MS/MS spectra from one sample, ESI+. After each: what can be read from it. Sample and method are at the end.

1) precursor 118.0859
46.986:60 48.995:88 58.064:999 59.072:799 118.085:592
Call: Ion formula C5H12NO2+; adduct and structure open. Likely class: Carboxylic acids and derivatives. (p = 1.00). Eluted at 156 s.
Peaks:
- m/z 58.064 C3H8N+
- m/z 118.085 C5H12NO2+ precursor

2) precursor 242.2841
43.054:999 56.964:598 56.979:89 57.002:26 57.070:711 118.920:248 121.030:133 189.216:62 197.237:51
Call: Ion formula C16H36N+; adduct and structure open. Likely class: Organonitrogen compounds. (p = 1.00). Eluted at 158 s.
Peaks:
- m/z 43.054 C3H7+
- m/z 57.070 C4H9+

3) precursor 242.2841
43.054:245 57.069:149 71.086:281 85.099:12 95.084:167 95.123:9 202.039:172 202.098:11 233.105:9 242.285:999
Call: Ion formula C16H36N+; adduct and structure open. Likely class: Organonitrogen compounds. (p = 1.00). Eluted at 160 s.
Peaks:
- m/z 43.054 C3H7+
- m/z 57.069 C4H9+
- m/z 71.086 C5H11+
- m/z 242.285 C16H36N+ precursor

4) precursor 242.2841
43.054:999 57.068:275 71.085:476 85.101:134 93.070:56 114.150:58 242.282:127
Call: Ion formula C16H36N+; adduct and structure open. Likely class: Organonitrogen compounds. (p = 1.00). Eluted at 160 s.
Peaks:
- m/z 43.054 C3H7+
- m/z 71.085 C5H11+
- m/z 85.101 C6H13+
- m/z 242.282 C16H36N+ precursor

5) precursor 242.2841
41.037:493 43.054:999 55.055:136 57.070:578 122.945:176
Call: Ion formula C16H36N+; adduct and structure open. (p = 1.00). Eluted at 160 s.
Peaks:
- m/z 41.037 C3H5+
- m/z 43.054 C3H7+
- m/z 57.070 C4H9+

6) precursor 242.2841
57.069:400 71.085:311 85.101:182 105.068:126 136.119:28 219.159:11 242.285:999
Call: Ion formula C16H36N+; adduct and structure open. Likely class: Organonitrogen compounds. (p = 1.00). Eluted at 164 s.
Peaks:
- m/z 57.069 C4H9+
- m/z 71.085 C5H11+
- m/z 85.101 C6H13+
- m/z 242.285 C16H36N+ precursor

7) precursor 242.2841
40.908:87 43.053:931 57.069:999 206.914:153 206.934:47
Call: Ion formula C16H36N+; adduct and structure open. Likely class: Organonitrogen compounds. (p = 1.00). Eluted at 164 s.
Peaks:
- m/z 43.053 C3H7+
- m/z 57.069 C4H9+

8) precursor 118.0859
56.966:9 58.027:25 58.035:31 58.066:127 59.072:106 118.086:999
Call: Ion formula C5H12NO2+; adduct and structure open. Likely class: Carboxylic acids and derivatives. (p = 1.00). Eluted at 165 s.
Peaks:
- m/z 58.066 C3H8N+
- m/z 118.086 C5H12NO2+ precursor

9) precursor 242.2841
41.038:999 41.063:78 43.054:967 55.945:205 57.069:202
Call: Ion formula C16H36N+; adduct and structure open. Likely class: Organonitrogen compounds. (p = 1.00). Eluted at 166 s.
Peaks:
- m/z 41.038 C3H5+
- m/z 43.054 C3H7+
- m/z 57.069 C4H9+

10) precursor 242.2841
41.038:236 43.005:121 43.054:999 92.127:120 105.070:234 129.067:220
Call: Ion formula C16H36N+; adduct and structure open. Likely class: Organonitrogen compounds. (p = 1.00). Eluted at 170 s.
Peaks:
- m/z 41.038 C3H5+
- m/z 43.054 C3H7+

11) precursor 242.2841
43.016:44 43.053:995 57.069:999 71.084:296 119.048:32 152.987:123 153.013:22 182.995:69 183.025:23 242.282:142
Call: Ion formula C16H36N+; adduct and structure open. (p = 1.00). Eluted at 175 s.
Peaks:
- m/z 43.053 C3H7+
- m/z 57.069 C4H9+
- m/z 242.282 C16H36N+ precursor

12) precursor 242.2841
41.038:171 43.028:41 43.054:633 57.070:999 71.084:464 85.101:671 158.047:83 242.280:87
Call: Ion formula C16H36N+; adduct and structure open. Likely class: Organonitrogen compounds. (p = 1.00). Eluted at 181 s.
Peaks:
- m/z 41.038 C3H5+
- m/z 43.054 C3H7+
- m/z 57.070 C4H9+
- m/z 71.084 C5H11+
- m/z 85.101 C6H13+

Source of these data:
Source: Thapsia garganica
Preparation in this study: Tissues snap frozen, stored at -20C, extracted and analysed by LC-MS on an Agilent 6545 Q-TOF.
Dataset: Thapsia Chemical Defense
